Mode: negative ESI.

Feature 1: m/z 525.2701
525.270 = 100 [precursor] | 113.024 = 4 [C5H5O3-] | 75.008 = 2 [C2H3O3-] | 85.029 = 1 [C4H5O2-]
Best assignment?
C27H41O10-; most likely C27H42O10 as [M-H]-. No structure assigned. Estimated probability 0.99. Energy setting: 25.

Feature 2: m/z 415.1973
415.197 = 100 [precursor] | 301.165 = 33 [C15H25O6-] | 187.061 = 19 [C8H11O5-] | 131.035 = 11 [C5H7O4-] | 243.087 = 10 [C11H15O6-] | 199.097 = 8 [C10H15O4-] | 143.071 = 4 [C7H11O3-] | 302.168 = 3 | 299.113 = 3 [C14H19O7-] | 227.128 = 3 [C12H19O4-] | 397.186 = 2 [C20H29O8- loss of H2O] | 255.123 = 2 [C13H19O5-] | 369.226 = 1 | 127.040 = 1 | 188.064 = 1 | 171.102 = 1 | 353.196 = 1 | 213.076 = 1 | 83.050 = 1
Which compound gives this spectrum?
C20H31O9-; most likely C20H32O9 as [M-H]-. No structure assigned. Estimated probability 0.99. Energy setting: 10.

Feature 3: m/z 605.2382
321.122 = 100 [C17H18N2NaO3-] | 319.106 = 44 [C17H16N2NaO3-] | 307.106 = 39 [C16H16N2NaO3-] | 305.091 = 34 [C16H14N2NaO3-] | 605.237 = 26 [precursor] | 587.227 = 25 [C33H32N4NaO5- loss of H2O] | 322.125 = 10 | 239.119 = 9 [C15H15N2O-] | 299.140 = 9 [C17H19N2O3-] | 320.112 = 9 | 346.117 = 8 [C18H17N3NaO3-] | 561.248 = 7 [C32H34N4NaO4- loss of CO2] | 543.238 = 7 [C32H32N4NaO3- loss of CH2O3] | 588.231 = 5 | 527.206 = 5 | 253.135 = 5 [C16H17N2O-] | 306.095 = 4 | 308.110 = 4 | 309.122 = 4 | 255.150 = 4 | 275.117 = 3 | 388.164 = 3
Annotation?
C33H34N4NaO6-; most likely C32H34N4O4 as [M-H+HCOONa]-. No structure assigned. Class: Tetrapyrroles and derivatives. Another ion of the same compound would help confirm this. Estimated probability 0.93. Energy setting: 30.

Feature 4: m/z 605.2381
321.122 = 100 [C17H18N2NaO3-] | 605.237 = 82 [precursor] | 587.227 = 26 [C33H32N4NaO5- loss of H2O] | 319.106 = 24 [C17H16N2NaO3-] | 307.106 = 19 [C16H16N2NaO3-] | 305.091 = 19 [C16H14N2NaO3-] | 322.125 = 10 | 346.117 = 9 [C18H17N3NaO3-] | 561.247 = 8 [C32H34N4NaO4- loss of CO2] | 299.140 = 7 [C17H19N2O3-] | 320.113 = 6 [C16H18NO6-] | 588.231 = 5 | 239.119 = 4 | 543.237 = 3 | 306.096 = 2 | 283.109 = 2 | 545.217 = 2 | 388.164 = 2 | 527.206 = 1 | 255.150 = 1 | 308.111 = 1 | 562.251 = 1
Best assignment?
C33H34N4NaO6-; most likely C32H34N4O4 as [M-H+HCOONa]-. No structure assigned. Class: Tetrapyrroles and derivatives. Another ion of the same compound would help confirm this. Estimated probability 0.93. Energy setting: 25.

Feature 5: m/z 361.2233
361.223 = 100 [precursor] | 201.113 = 5 [C10H17O4-] | 187.097 = 3 [C9H15O4-] | 227.129 = 2 [C12H19O4-] | 343.212 = 2 [C18H31O6- loss of H2O] | 209.118 = 2 | 157.011 = 1 | 157.087 = 1 [C8H13O3-]
Best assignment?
Tentative composition C18H33O7-. Estimated probability 0.77. Energy setting: 20.
Possible structures for C18H34O7 [M-H]- (probability): 10% 6,7,8,9,10-pentahydroxyoctadecane-5,11-dione, CCCCCCCC(=O)C(O)C(O)C(O)C(O)C(O)C(=O)CCCC | 8% O=C(O)CCCCCCCCCCCC1OC(CO)C(O)C(O)C1O | 82% not listed

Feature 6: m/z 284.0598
83.991 = 100 [C3H2NS-] | 50.003 = 65 [C3N-] | 111.081 = 9 [C7H11O-] | 83.050 = 5 [C5H7O-] | 66.035 = 4 | 84.994 = 2 | 57.034 = 2 | 109.065 = 2 | 110.007 = 2 | 57.975 = 2 | 56.980 = 2 | 51.007 = 2 | 59.013 = 2 | 120.058 = 1 | 81.034 = 1
Identity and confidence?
Formula C12H15NO5S ([M-H]-), rings plus double bonds: 6. No structure assigned. Energy setting: 50.

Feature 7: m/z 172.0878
172.088 = 100 [precursor] | 156.056 = 71 [C9H6N3- loss of CH4] | 131.061 = 3 [C8H7N2- loss of C2H3N] | 127.112 = 2 | 157.062 = 1 | 111.081 = 1 | 170.072 = 1 | 142.966 = 1 | 144.045 = 1 | 130.087 = 1
What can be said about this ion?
Tentative composition C10H10N3-. Estimated probability 0.60. Energy setting: 25.
Possible structures for C10H11N3 [M-H]- (probability): 12% 2,4,6-Trimethyl-1,4-dihydropyridine-3,5-dicarbonitrile, CC1=C(C#N)C(C)C(C#N)=C(C)N1 | 88% not listed

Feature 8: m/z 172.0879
156.056 = 100 [C9H6N3- loss of CH4] | 172.088 = 52 [precursor] | 131.061 = 4 [C8H7N2- loss of C2H3N] | 127.112 = 4 | 157.059 = 4 | 142.966 = 2 | 144.045 = 1 | 111.081 = 1 | 170.072 = 1 | 130.087 = 1
What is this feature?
Tentative composition C10H10N3-. Estimated probability 0.60. Energy setting: 30.
Possible structures for C10H11N3 [M-H]- (probability): 12% 2,4,6-Trimethyl-1,4-dihydropyridine-3,5-dicarbonitrile, CC1=C(C#N)C(C)C(C#N)=C(C)N1 | 88% not listed

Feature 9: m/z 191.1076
73.029 = 100 [C3H5O2-] | 191.107 = 7 [precursor] | 102.949 = 5 | 74.033 = 2
Which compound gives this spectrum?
C12H15O2-; most likely C12H16O2 as [M-H]-. No structure assigned. Estimated probability 0.99. Energy setting: 20.

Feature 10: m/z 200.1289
200.129 = 100 [precursor] | 158.118 = 28 [C8H16NO2- loss of C2H2O] | 159.122 = 2
What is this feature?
C10H18NO3-; most likely C10H19NO3 as [M-H]-. No structure assigned. Class: Carboxylic acids and derivatives. Estimated probability 0.99. Energy setting: 10.
Possible structures for C10H19NO3 [M-H]- (probability): 15% N-Acetylaminooctanoic acid, CCCCCCC(NC(C)=O)C(=O)O | 3% 2-acetamido-6-methylheptanoic acid, CC(=O)NC(CCCC(C)C)C(=O)O | 82% not listed

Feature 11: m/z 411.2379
411.237 = 100 [precursor] | 335.221 = 8 [C20H31O4- loss of C2H4O3] | 365.193 = 8 | 365.232 = 2 [C21H33O5- loss of CH2O2] | 260.168 = 1 | 201.092 = 1 [C13H13O2-]
Best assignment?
The ion is C22H35O7-. Estimated probability 0.91. Energy setting: 10.

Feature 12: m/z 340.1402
252.160 = 100 [C14H22NO3- loss of C2O4] | 208.170 = 66 [C13H22NO-] | 154.123 = 17 [C9H16NO-] | 253.164 = 11 | 234.150 = 9 [C14H20NO2-] | 209.174 = 7 | 296.150 = 4 [C15H22NO5- loss of CO2] | 96.045 = 2 | 98.061 = 2 | 138.092 = 2 | 194.155 = 1 | 190.160 = 1 | 163.063 = 1 | 78.959 = 1 | 151.149 = 1 | 235.153 = 1
Which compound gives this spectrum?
Tentative composition C16H22NO7-. Estimated probability 0.75. Energy setting: 30.
Possible structures for C16H23NO7 [M-H]- (probability): 10% CC1(C(=O)O)C(=O)C(C)(C(=O)O)C2CCC1[N+]2(C(=O)[O-])C(C)(C)C | 90% not listed

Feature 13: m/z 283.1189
195.139 = 100 [C12H19O2- loss of C2O4] | 177.128 = 23 [C12H17O-] | 283.121 = 21 [precursor] | 81.034 = 21 [C5H5O-] | 113.097 = 18 [C7H13O-] | 221.118 = 17 [C13H17O3- loss of CH2O3] | 124.053 = 14 [C7H8O2-•] | 196.142 = 10 | 239.129 = 4 [C13H19O4- loss of CO2] | 95.050 = 4 [C6H7O-] | 265.108 = 3 | 180.115 = 3 | 151.113 = 3 | 178.132 = 2 | 222.121 = 2 | 137.097 = 1 | 125.060 = 1 | 166.099 = 1 | 255.114 = 1
Identity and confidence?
C14H19O6-; most likely C14H20O6 as [M-H]-. No structure assigned. Estimated probability 0.99. Energy setting: 20.
Possible structures for C14H20O6 [M-H]- (probability): 30% Cc1c(CCCC(C)O)oc(CCC(=O)O)c1C(=O)O | 4% CCCCCc1oc(CCC(=O)O)c(C(=O)O)c1CO (in silico) | 3% CCCCC(O)c1oc(CCC(=O)O)c(C(=O)O)c1C (in silico) | 63% not listed

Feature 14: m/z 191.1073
73.029 = 100 [C3H5O2-] | 191.107 = 46 [precursor] | 147.117 = 3 | 146.938 = 2 | 74.033 = 2 | 102.948 = 2
Best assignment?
C12H15O2-; most likely C12H16O2 as [M-H]-. No structure assigned. Estimated probability 0.99. Energy setting: 10.

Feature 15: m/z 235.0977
73.030 = 100 [C3H5O2-] | 101.941 = 4 | 74.033 = 3 | 55.019 = 1
What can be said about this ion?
C13H15O4-; most likely C13H16O4 as [M-H]-. No structure assigned. Estimated probability 0.97. Energy setting: 30.
Possible structures for C13H16O4 [M-H]- (probability): 26% Ibuprofen carboxy acid, CC(Cc1ccc(C(C)C(=O)O)cc1)C(=O)O | 74% not listed

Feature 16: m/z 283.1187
120.058 = 100 [C8H8O-•] | 81.034 = 41 [C5H5O-] | 177.128 = 30 [C12H17O-] | 95.050 = 18 [C6H7O-] | 130.087 = 14 | 162.105 = 11 [C11H14O-•] | 121.063 = 6 | 113.097 = 4 [C7H13O-] | 125.060 = 4 | 151.112 = 3 | 83.991 = 3 | 178.131 = 3 | 221.117 = 3 | 59.013 = 3 | 57.034 = 3 | 195.138 = 3 | 123.045 = 3 | 124.052 = 3 | 97.065 = 3 | 119.050 = 3 | 80.026 = 2 | 139.112 = 2
What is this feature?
C14H19O6-; most likely C14H20O6 as [M-H]-. No structure assigned. Estimated probability 0.99. Energy setting: 50.
Possible structures for C14H20O6 [M-H]- (probability): 11% CCCCCC1(O)C(C(=O)O)=C(C)C(=O)C1CC(=O)O (in silico) | 3% CCCCCC1(O)C(C)=C(C(=O)O)C(=O)C1CC(=O)O (in silico) | 86% not listed

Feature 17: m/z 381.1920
381.191 = 100 [precursor] | 303.160 = 32 [C18H23O4- loss of C2H6O3] | 259.170 = 18 [C17H23O2-] | 193.087 = 8 [C11H13O3-] | 363.181 = 8 [C20H27O6- loss of H2O] | 247.134 = 7 [C15H19O3-] | 319.191 = 7 [C19H27O4- loss of CH2O3] | 285.150 = 7 [C18H21O3- loss of C2H8O4] | 343.212 = 6 | 151.076 = 5 [C9H11O2-] | 345.228 = 5 | 301.181 = 5 [C19H25O3- loss of CH4O4] | 304.164 = 4 | 143.071 = 4 [C7H11O3-] | 175.112 = 4 [C12H15O-] | 207.102 = 4 [C12H15O3-] | 149.097 = 3 [C10H13O-] | 255.113 = 3 | 203.144 = 3 [C14H19O-] | 109.065 = 3 [C7H9O-] | 345.171 = 3 [C20H25O5- loss of 2 H2O] | 344.216 = 3
What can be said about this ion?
C20H29O7-; most likely C20H30O7 as [M-H]-. No structure assigned. Estimated probability 0.99. Energy setting: 20.

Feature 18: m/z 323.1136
71.050 = 100 [C4H7O-] | 73.029 = 87 [C3H5O2-] | 121.029 = 80 [C7H5O2-] | 87.045 = 77 [C4H7O2-] | 127.076 = 36 [C7H11O2-] | 135.045 = 29 [C8H7O2-] | 85.029 = 22 [C4H5O2-] | 175.097 = 17 [C8H15O4-] | 148.016 = 16 | 109.065 = 13 [C7H9O-] | 89.060 = 12 [C4H9O2-] | 101.060 = 12 [C5H9O2-] | 147.081 = 9 [C10H11O-] | 165.019 = 8 [C8H5O4-] | 57.034 = 6 [C3H5O-] | 235.061 = 5 [C12H11O5- loss of C4H8O2] | 134.037 = 4 | 175.076 = 4 [C11H11O2-] | 83.050 = 4 | 163.076 = 4 | 69.034 = 4 | 72.053 = 3
Annotation?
C16H19O7-; most likely C16H20O7 as [M-H]-. No structure assigned. Class: Benzene and substituted derivatives. Estimated probability 1.00. Energy setting: 30.

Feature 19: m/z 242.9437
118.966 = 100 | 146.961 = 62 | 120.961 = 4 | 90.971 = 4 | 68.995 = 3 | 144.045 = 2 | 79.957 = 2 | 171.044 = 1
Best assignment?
Not annotated. Energy setting: 50.

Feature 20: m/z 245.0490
165.092 = 100 [C10H13O2- loss of SO3] | 122.037 = 31 [C7H6O2-•] | 79.957 = 13 | 166.096 = 12 | 135.082 = 11 [C9H11O-] | 121.030 = 9 [C7H5O2-] | 147.081 = 6 [C10H11O- loss of H2O4S] | 96.960 = 3 | 119.087 = 2 | 123.041 = 2 | 163.076 = 1 | 136.085 = 1
Which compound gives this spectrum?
C10H13O5S-; most likely C10H14O5S as [M-H]-. No structure assigned. Class: Organic sulfuric acids and derivatives. Estimated probability 0.99. Energy setting: 50.
Possible structures for C10H14O5S [M-H]- (probability): 14% CC(C)c1ccc(CO)cc1OS(=O)(=O)O (in silico) | 86% not listed

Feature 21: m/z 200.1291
158.118 = 100 [C8H16NO2- loss of C2H2O] | 200.129 = 26 [precursor] | 159.122 = 6 | 156.139 = 2
Best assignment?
C10H18NO3-; most likely C10H19NO3 as [M-H]-. No structure assigned. Class: Carboxylic acids and derivatives. Estimated probability 0.99. Energy setting: 20.
Possible structures for C10H19NO3 [M-H]- (probability): 43% N-Acetylaminooctanoic acid, CCCCCCC(NC(C)=O)C(=O)O | 5% 2-acetamido-6-methylheptanoic acid, CC(=O)NC(CCCC(C)C)C(=O)O | 4% 2-acetamido-5,5-dimethylhexanoic acid, CC(=O)NC(CCC(C)(C)C)C(=O)O | 48% not listed

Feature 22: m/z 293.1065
80.965 = 100 [HO3S-] | 211.134 = 91 [C12H19O3- loss of H2O3S] | 212.137 = 10 | 78.959 = 5 | 89.024 = 4 [C3H5O3-] | 293.105 = 3 [precursor] | 183.139 = 3 | 121.030 = 3 | 96.960 = 3
Best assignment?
Tentative composition C12H21O6S-. Estimated probability 0.84. Energy setting: 30.

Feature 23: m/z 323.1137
121.029 = 100 [C7H5O2-] | 71.050 = 82 [C4H7O-] | 73.029 = 81 [C3H5O2-] | 87.045 = 49 [C4H7O2-] | 127.076 = 44 [C7H11O2-] | 175.097 = 43 [C8H15O4-] | 235.061 = 40 [C12H11O5- loss of C4H8O2] | 135.045 = 34 [C8H7O2-] | 148.016 = 32 | 101.061 = 28 [C5H9O2-] | 323.114 = 18 [precursor] | 85.029 = 17 [C4H5O2-] | 165.019 = 15 [C8H5O4-] | 221.045 = 14 [C11H9O5-] | 147.081 = 10 [C10H11O-] | 175.076 = 10 [C11H11O2-] | 109.065 = 9 [C7H9O-] | 277.145 = 8 | 177.092 = 8 [C11H13O2-] | 89.060 = 5 [C4H9O2-] | 139.076 = 5 [C8H11O2-] | 122.032 = 5
What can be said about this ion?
C16H19O7-; most likely C16H20O7 as [M-H]-. No structure assigned. Class: Benzene and substituted derivatives. Estimated probability 1.00. Energy setting: 20.

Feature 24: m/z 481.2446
481.244 = 100 [precursor] | 257.176 = 9 [C14H25O4-] | 113.024 = 4 [C5H5O3-] | 225.150 = 3 [C13H21O3-] | 75.009 = 2 [C2H3O3-] | 243.160 = 2 [C13H23O4-] | 305.175 = 2 [C18H25O4-] | 152.995 = 1 | 224.069 = 1 [C11H12O5-•] | 85.029 = 1 [C4H5O2-] | 175.025 = 1 [C6H7O6-] | 463.233 = 1 [C25H35O8- loss of H2O]
Annotation?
Level 4: C25H38O9 | [M-H]-. Energy setting: 25.

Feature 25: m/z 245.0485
165.092 = 100 [C10H13O2- loss of SO3] | 245.048 = 11 [precursor] | 166.095 = 7 | 79.957 = 7 | 96.960 = 4 | 122.037 = 2
What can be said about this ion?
C10H13O5S-; most likely C10H14O5S as [M-H]-. No structure assigned. Class: Organic sulfuric acids and derivatives. Estimated probability 0.99. Energy setting: 30.

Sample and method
Organism listed for the study: Homo sapiens
Study: Recurrent unidentified spectra of human plasma (consensus spectra)
